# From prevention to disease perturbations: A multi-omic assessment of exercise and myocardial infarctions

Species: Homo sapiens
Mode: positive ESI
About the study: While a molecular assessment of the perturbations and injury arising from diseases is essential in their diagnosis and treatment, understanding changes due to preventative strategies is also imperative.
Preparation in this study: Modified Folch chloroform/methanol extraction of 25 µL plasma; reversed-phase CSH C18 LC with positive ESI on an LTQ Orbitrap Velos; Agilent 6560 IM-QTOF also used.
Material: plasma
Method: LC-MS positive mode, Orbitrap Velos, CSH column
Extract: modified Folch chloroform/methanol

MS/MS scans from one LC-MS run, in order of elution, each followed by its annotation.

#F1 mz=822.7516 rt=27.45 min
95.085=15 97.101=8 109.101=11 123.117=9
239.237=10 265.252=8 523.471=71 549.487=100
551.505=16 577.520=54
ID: Lipid: TG 48:1 (C51H96O6, [M+NH4]+). Sum composition; the individual chains are not resolved.
Peak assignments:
  577.520: C37H69O4+
  551.505: C35H67O4+
  549.487: C35H65O4+
  523.471: C33H63O4+
  265.252: C18H33O+
  239.237: C16H31O+
  123.117: C9H15+
  109.101: C8H13+
  97.101: C7H13+
  95.085: C7H11+

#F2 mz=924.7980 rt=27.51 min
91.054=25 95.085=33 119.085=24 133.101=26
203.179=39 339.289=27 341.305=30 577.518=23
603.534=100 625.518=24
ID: Level 3: TG 56:6 | C59H102O6 | [M+NH4]+. Only the total of carbons and double bonds is known.
Peak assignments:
  625.518: C41H69O4+
  603.534: C39H71O4+
  577.518: C37H69O4+
  341.305: C21H41O3+
  339.289: C21H39O3+
  203.179: C15H23+
  133.101: C10H13+
  119.085: C9H11+
  95.085: C7H11+
  91.054: C7H7+

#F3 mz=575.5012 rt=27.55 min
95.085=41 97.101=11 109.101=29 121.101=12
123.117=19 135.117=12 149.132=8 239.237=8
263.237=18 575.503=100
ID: Ion formula C37H67O4+; adduct and structure open. Class: Glycerolipids. Estimated probability 0.99.
Peak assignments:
  575.503: C37H67O4+ (precursor)
  263.237: C18H31O+
  239.237: C16H31O+
  149.132: C11H17+
  135.117: C10H15+
  123.117: C9H15+
  121.101: C9H13+
  109.101: C8H13+
  97.101: C7H13+
  95.085: C7H11+

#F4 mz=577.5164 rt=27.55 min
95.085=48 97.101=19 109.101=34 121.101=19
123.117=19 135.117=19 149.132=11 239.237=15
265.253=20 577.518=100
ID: Ion formula C37H69O4+; adduct and structure open. Class: Glycerolipids. Estimated probability 1.00.
Peak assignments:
  577.518: C37H69O4+ (precursor)
  265.253: C18H33O+
  239.237: C16H31O+
  149.132: C11H17+
  135.117: C10H15+
  123.117: C9H15+
  121.101: C9H13+
  109.101: C8H13+
  97.101: C7H13+
  95.085: C7H11+

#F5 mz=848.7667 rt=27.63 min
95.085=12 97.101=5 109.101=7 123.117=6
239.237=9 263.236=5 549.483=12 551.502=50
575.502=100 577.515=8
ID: triacylglycerol; TG 50:2; C53H98O6; [M+NH4]+.
Peak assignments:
  575.502: C37H67O4+
  551.502: C35H67O4+
  263.236: C18H31O+
  239.237: C16H31O+
  123.117: C9H15+
  109.101: C8H13+
  97.101: C7H13+
  95.085: C7H11+

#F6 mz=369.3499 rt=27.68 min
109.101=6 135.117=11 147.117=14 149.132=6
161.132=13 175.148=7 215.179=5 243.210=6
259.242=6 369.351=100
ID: Ion formula C27H45+; adduct and structure open. Estimated probability 1.00.
Peak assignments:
  369.351: C27H45+ (precursor)
  259.242: C19H31+ loss of C8H14
  243.210: C18H27+ loss of C9H18
  215.179: C16H23+ loss of C11H22
  175.148: C13H19+ loss of C14H26
  161.132: C12H17+
  149.132: C11H17+
  147.117: C11H15+
  135.117: C10H15+
  109.101: C8H13+

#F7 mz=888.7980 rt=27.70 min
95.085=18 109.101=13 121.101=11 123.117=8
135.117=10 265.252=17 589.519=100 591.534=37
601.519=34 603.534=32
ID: Lipid: TG 53:3 (C56H102O6, [M+NH4]+). Sum composition; the individual chains are not resolved.
Peak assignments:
  603.534: C39H71O4+
  601.519: C39H69O4+
  591.534: C38H71O4+
  589.519: C38H69O4+
  265.252: C18H33O+
  135.117: C10H15+
  123.117: C9H15+
  121.101: C9H13+
  109.101: C8H13+
  95.085: C7H11+

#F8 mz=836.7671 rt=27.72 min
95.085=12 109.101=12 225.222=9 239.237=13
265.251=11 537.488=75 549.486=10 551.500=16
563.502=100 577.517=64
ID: triacylglycerol; TG 49:1; C52H98O6; [M+NH4]+. Only the total of carbons and double bonds is known.
Peak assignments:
  577.517: C37H69O4+
  563.502: C36H67O4+
  549.486: C35H65O4+
  537.488: C34H65O4+
  239.237: C16H31O+
  109.101: C8H13+
  95.085: C7H11+

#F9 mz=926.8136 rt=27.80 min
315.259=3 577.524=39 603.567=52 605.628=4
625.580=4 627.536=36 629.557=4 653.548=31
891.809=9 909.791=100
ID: Likely formula C59H104O6 ([M+NH4]+, ion C59H108NO6+). Class: Glycerolipids. Estimated probability 1.00.
Peak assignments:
  909.791: C59H105O6+ loss of NH3
  653.548: C43H73O4+
  627.536: C41H71O4+

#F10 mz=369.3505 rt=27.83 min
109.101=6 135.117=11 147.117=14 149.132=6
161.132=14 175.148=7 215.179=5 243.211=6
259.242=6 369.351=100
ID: Ion formula C27H45+; adduct and structure open. Class: Steroids and steroid derivatives. Estimated probability 1.00.
Peak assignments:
  369.351: C27H45+ (precursor)
  259.242: C19H31+ loss of C8H14
  243.211: C18H27+ loss of C9H18
  215.179: C16H23+ loss of C11H22
  175.148: C13H19+ loss of C14H26
  161.132: C12H17+
  149.132: C11H17+
  147.117: C11H15+
  135.117: C10H15+
  109.101: C8H13+

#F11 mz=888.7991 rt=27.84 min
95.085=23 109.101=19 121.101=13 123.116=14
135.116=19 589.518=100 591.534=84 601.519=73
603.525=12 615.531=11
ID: Level 3: TG 53:3 | C56H102O6 | [M+NH4]+.
Peak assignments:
  601.519: C39H69O4+
  591.534: C38H71O4+
  589.518: C38H69O4+
  135.116: C10H15+
  123.116: C9H15+
  121.101: C9H13+
  109.101: C8H13+
  95.085: C7H11+

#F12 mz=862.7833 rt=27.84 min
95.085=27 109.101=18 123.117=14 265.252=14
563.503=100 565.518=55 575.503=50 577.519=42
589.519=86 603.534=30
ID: Lipid: TG 51:2 (C54H100O6, [M+NH4]+).
Peak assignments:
  603.534: C39H71O4+
  589.519: C38H69O4+
  577.519: C37H69O4+
  575.503: C37H67O4+
  565.518: C36H69O4+
  563.503: C36H67O4+
  265.252: C18H33O+
  123.117: C9H15+
  109.101: C8H13+
  95.085: C7H11+

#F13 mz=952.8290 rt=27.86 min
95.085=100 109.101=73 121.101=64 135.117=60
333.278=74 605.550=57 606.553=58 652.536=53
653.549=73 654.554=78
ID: [M+NH4]+ of TG 58:6, C61H106O6 (rule-based lipid annotation).
Peak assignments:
  653.549: C43H73O4+
  605.550: C39H73O4+
  333.278: C22H37O2+
  135.117: C10H15+
  121.101: C9H13+
  109.101: C8H13+
  95.085: C7H11+

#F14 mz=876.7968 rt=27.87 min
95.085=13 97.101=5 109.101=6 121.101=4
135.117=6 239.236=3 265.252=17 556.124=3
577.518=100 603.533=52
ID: Level 3: TG 52:2 | C55H102O6 | [M+NH4]+.
Peak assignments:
  603.533: C39H71O4+
  577.518: C37H69O4+
  265.252: C18H33O+
  135.117: C10H15+
  109.101: C8H13+
  97.101: C7H13+
  95.085: C7H11+

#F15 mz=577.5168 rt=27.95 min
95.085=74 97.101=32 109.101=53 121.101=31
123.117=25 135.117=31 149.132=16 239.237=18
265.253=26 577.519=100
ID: Ion formula C37H69O4+; adduct and structure open. Class: Glycerolipids. Estimated probability 1.00.
Peak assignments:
  577.519: C37H69O4+ (precursor)
  265.253: C18H33O+
  239.237: C16H31O+
  149.132: C11H17+
  135.117: C10H15+
  123.117: C9H15+
  121.101: C9H13+
  109.101: C8H13+
  97.101: C7H13+
  95.085: C7H11+

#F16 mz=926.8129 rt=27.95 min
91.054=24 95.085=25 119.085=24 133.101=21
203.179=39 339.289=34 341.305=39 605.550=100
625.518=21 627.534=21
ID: triacylglycerol; TG 56:5; C59H104O6; [M+NH4]+.
Peak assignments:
  627.534: C41H71O4+
  625.518: C41H69O4+
  605.550: C39H73O4+
  341.305: C21H41O3+
  339.289: C21H39O3+
  203.179: C15H23+
  133.101: C10H13+
  119.085: C9H11+
  95.085: C7H11+
  91.054: C7H7+

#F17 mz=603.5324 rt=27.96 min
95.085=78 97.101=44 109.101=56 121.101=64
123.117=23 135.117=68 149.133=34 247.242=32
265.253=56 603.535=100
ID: Ion formula C39H71O4+; adduct and structure open. Class: Glycerolipids. Estimated probability 1.00.
Peak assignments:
  603.535: C39H71O4+ (precursor)
  265.253: C18H33O+
  247.242: C18H31+
  149.133: C11H17+
  135.117: C10H15+
  123.117: C9H15+
  121.101: C9H13+
  109.101: C8H13+
  97.101: C7H13+
  95.085: C7H11+

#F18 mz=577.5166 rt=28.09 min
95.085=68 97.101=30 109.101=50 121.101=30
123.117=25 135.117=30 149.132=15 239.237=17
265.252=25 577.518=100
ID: Ion formula C37H69O4+; adduct and structure open. Class: Glycerolipids. Estimated probability 1.00.
Peak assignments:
  577.518: C37H69O4+ (precursor)
  265.252: C18H33O+
  239.237: C16H31O+
  149.132: C11H17+
  135.117: C10H15+
  123.117: C9H15+
  121.101: C9H13+
  109.101: C8H13+
  97.101: C7H13+
  95.085: C7H11+

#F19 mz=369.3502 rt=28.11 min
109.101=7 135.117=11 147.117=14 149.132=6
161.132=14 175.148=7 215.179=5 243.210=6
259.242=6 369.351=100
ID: Ion formula C27H45+; adduct and structure open. Class: Steroids and steroid derivatives. Estimated probability 1.00.
Peak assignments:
  369.351: C27H45+ (precursor)
  259.242: C19H31+ loss of C8H14
  243.210: C18H27+ loss of C9H18
  215.179: C16H23+ loss of C11H22
  175.148: C13H19+ loss of C14H26
  161.132: C12H17+
  149.132: C11H17+
  147.117: C11H15+
  135.117: C10H15+
  109.101: C8H13+

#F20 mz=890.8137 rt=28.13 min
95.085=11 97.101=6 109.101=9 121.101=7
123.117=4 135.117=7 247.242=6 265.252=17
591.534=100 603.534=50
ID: [M+NH4]+ of TG 53:2, C56H104O6 (rule-based lipid annotation). Only the total of carbons and double bonds is known.
Peak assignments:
  603.534: C39H71O4+
  591.534: C38H71O4+
  265.252: C18H33O+
  247.242: C18H31+
  135.117: C10H15+
  123.117: C9H15+
  121.101: C9H13+
  109.101: C8H13+
  97.101: C7H13+
  95.085: C7H11+

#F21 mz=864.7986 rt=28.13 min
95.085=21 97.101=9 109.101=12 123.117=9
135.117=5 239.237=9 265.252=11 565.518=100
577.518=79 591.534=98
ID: triacylglycerol; TG 51:1; C54H102O6; [M+NH4]+.
Peak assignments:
  591.534: C38H71O4+
  577.518: C37H69O4+
  565.518: C36H69O4+
  265.252: C18H33O+
  239.237: C16H31O+
  135.117: C10H15+
  123.117: C9H15+
  109.101: C8H13+
  97.101: C7H13+
  95.085: C7H11+

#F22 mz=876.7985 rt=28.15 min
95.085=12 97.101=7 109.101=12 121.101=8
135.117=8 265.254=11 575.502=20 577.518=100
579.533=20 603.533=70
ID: triacylglycerol; TG 52:2; C55H102O6; [M+NH4]+.
Peak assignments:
  603.533: C39H71O4+
  579.533: C37H71O4+
  577.518: C37H69O4+
  575.502: C37H67O4+
  135.117: C10H15+
  121.101: C9H13+
  109.101: C8H13+
  97.101: C7H13+
  95.085: C7H11+

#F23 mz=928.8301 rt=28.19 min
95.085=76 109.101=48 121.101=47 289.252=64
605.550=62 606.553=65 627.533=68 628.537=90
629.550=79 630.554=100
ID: triacylglycerol; TG 56:4; C59H106O6; [M+NH4]+.
Peak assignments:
  629.550: C41H73O4+
  627.533: C41H71O4+
  605.550: C39H73O4+
  289.252: C20H33O+
  121.101: C9H13+
  109.101: C8H13+
  95.085: C7H11+

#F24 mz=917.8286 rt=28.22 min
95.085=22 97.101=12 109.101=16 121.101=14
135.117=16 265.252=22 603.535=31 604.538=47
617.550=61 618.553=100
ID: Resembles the [M+NH4]+ spectrum of TG 53:3 (m/z 888.8015); the precursor differs by +CH3N. Formula C57H105NO6, [M+NH4]+. The scaffold is a hypothesis.
Peak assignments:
  617.550: C40H73O4+
  603.535: C39H71O4+
  265.252: C18H33O+
  135.117: C10H15+
  121.101: C9H13+
  109.101: C8H13+
  97.101: C7H13+
  95.085: C7H11+

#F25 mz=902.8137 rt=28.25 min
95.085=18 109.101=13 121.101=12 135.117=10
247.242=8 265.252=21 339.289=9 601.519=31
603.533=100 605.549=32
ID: Level 3: TG 54:3 | C57H104O6 | [M+NH4]+. Only the total of carbons and double bonds is known.
Peak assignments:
  605.549: C39H73O4+
  603.533: C39H71O4+
  601.519: C39H69O4+
  339.289: C21H39O3+
  265.252: C18H33O+
  247.242: C18H31+
  135.117: C10H15+
  121.101: C9H13+
  109.101: C8H13+
  95.085: C7H11+

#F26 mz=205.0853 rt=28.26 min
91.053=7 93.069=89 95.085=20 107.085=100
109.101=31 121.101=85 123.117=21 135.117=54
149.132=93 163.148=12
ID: Ion formula C12H13O3+; adduct and structure open. Estimated probability 0.97.
Peak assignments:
  121.101: C9H13+ loss of C3O3
  107.085: C8H11+ loss of C4H2O3
  93.069: C7H9+ loss of C5H4O3

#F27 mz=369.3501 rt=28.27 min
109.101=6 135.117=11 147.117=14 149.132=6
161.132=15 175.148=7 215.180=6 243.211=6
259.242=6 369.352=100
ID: Ion formula C27H45+; adduct and structure open. Class: Steroids and steroid derivatives. Estimated probability 1.00.
Peak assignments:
  369.352: C27H45+ (precursor)
  259.242: C19H31+ loss of C8H14
  243.211: C18H27+ loss of C9H18
  215.180: C16H23+ loss of C11H22
  175.148: C13H19+ loss of C14H26
  161.132: C12H17+
  149.132: C11H17+
  147.117: C11H15+
  135.117: C10H15+
  109.101: C8H13+

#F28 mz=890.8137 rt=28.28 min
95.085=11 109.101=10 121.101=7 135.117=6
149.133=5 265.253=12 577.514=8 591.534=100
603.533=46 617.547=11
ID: Level 3: TG 53:2 | C56H104O6 | [M+NH4]+. Only the total of carbons and double bonds is known.
Peak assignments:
  603.533: C39H71O4+
  591.534: C38H71O4+
  265.253: C18H33O+
  149.133: C11H17+
  135.117: C10H15+
  121.101: C9H13+
  109.101: C8H13+
  95.085: C7H11+

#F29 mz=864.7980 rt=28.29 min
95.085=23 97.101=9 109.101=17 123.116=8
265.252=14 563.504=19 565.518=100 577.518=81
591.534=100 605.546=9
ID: [M+NH4]+ of TG 51:1, C54H102O6 (rule-based lipid annotation). Only the total of carbons and double bonds is known.
Peak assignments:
  591.534: C38H71O4+
  577.518: C37H69O4+
  565.518: C36H69O4+
  563.504: C36H67O4+
  265.252: C18H33O+
  123.116: C9H15+
  109.101: C8H13+
  97.101: C7H13+
  95.085: C7H11+

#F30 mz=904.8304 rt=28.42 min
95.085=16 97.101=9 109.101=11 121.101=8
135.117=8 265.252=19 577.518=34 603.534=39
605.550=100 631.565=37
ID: triacylglycerol; TG 54:2; C57H106O6; [M+NH4]+. Only the total of carbons and double bonds is known.
Peak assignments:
  631.565: C41H75O4+
  605.550: C39H73O4+
  603.534: C39H71O4+
  577.518: C37H69O4+
  265.252: C18H33O+
  135.117: C10H15+
  121.101: C9H13+
  109.101: C8H13+
  97.101: C7H13+
  95.085: C7H11+

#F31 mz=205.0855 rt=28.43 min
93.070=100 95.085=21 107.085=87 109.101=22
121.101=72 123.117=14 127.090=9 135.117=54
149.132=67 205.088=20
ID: Ion formula C12H13O3+; adduct and structure open. Estimated probability 0.97.
Peak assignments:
  205.088: C12H13O3+ (precursor)
  121.101: C9H13+ loss of C3O3
  107.085: C8H11+ loss of C4H2O3
  93.070: C7H9+ loss of C5H4O3

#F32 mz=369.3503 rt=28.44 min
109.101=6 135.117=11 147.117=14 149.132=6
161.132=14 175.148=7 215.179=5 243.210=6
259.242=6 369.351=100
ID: Ion formula C27H45+; adduct and structure open. Class: Steroids and steroid derivatives. Estimated probability 1.00.
Peak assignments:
  369.351: C27H45+ (precursor)
  259.242: C19H31+ loss of C8H14
  243.210: C18H27+ loss of C9H18
  215.179: C16H23+ loss of C11H22
  175.148: C13H19+ loss of C14H26
  161.132: C12H17+
  149.132: C11H17+
  147.117: C11H15+
  135.117: C10H15+
  109.101: C8H13+

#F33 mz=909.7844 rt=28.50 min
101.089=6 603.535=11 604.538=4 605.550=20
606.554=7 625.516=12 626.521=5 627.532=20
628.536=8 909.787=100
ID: Likely formula C57H106O6 ([M+Na]+, ion C57H106NaO6+). Class: Glycerolipids. Estimated probability 0.96.
Peak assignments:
  909.787: C57H106NaO6+ (precursor)
  627.532: C39H72NaO4+
  625.516: C39H70NaO4+
  605.550: C39H73O4+
  603.535: C39H71O4+

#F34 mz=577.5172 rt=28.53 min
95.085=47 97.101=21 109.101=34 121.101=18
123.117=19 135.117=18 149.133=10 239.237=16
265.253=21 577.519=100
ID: Ion formula C37H69O4+; adduct and structure open. Class: Glycerolipids. Estimated probability 1.00.
Peak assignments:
  577.519: C37H69O4+ (precursor)
  265.253: C18H33O+
  239.237: C16H31O+
  149.133: C11H17+
  135.117: C10H15+
  123.117: C9H15+
  121.101: C9H13+
  109.101: C8H13+
  97.101: C7H13+
  95.085: C7H11+

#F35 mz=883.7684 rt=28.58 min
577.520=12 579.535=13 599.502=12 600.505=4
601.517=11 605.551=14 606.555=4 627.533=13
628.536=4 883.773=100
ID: Likely formula C55H104O6 ([M+Na]+, ion C55H104NaO6+). Class: Glycerolipids. Estimated probability 0.99.
Peak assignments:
  883.773: C55H104NaO6+ (precursor)
  627.533: C39H72NaO4+
  605.551: C39H73O4+
  599.502: C37H68NaO4+
  579.535: C37H71O4+
  577.520: C37H69O4+

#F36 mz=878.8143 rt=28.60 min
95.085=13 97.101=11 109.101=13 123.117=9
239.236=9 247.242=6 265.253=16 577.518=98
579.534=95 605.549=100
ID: triacylglycerol; TG 52:1; C55H104O6; [M+NH4]+. Only the total of carbons and double bonds is known.
Peak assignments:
  605.549: C39H73O4+
  579.534: C37H71O4+
  577.518: C37H69O4+
  265.253: C18H33O+
  247.242: C18H31+
  239.236: C16H31O+
  123.117: C9H15+
  109.101: C8H13+
  97.101: C7H13+
  95.085: C7H11+

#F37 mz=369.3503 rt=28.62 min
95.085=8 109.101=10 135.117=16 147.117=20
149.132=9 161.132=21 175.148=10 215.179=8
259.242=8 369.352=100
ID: Ion formula C27H45+; adduct and structure open. Estimated probability 1.00.
Peak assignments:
  369.352: C27H45+ (precursor)
  259.242: C19H31+ loss of C8H14
  215.179: C16H23+ loss of C11H22
  175.148: C13H19+ loss of C14H26
  161.132: C12H17+
  149.132: C11H17+
  147.117: C11H15+
  135.117: C10H15+
  109.101: C8H13+
  95.085: C7H11+

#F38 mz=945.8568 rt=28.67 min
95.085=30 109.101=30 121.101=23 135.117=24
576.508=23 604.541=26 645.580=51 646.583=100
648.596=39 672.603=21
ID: Best ion formula, uncertain: C59H113N2O6+. This ion alone may not settle the call. Estimated probability 0.83.
Peak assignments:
  645.580: C42H77O4+
  604.541: C39H72O4+•
  135.117: C10H15+
  121.101: C9H13+
  109.101: C8H13+
  95.085: C7H11+
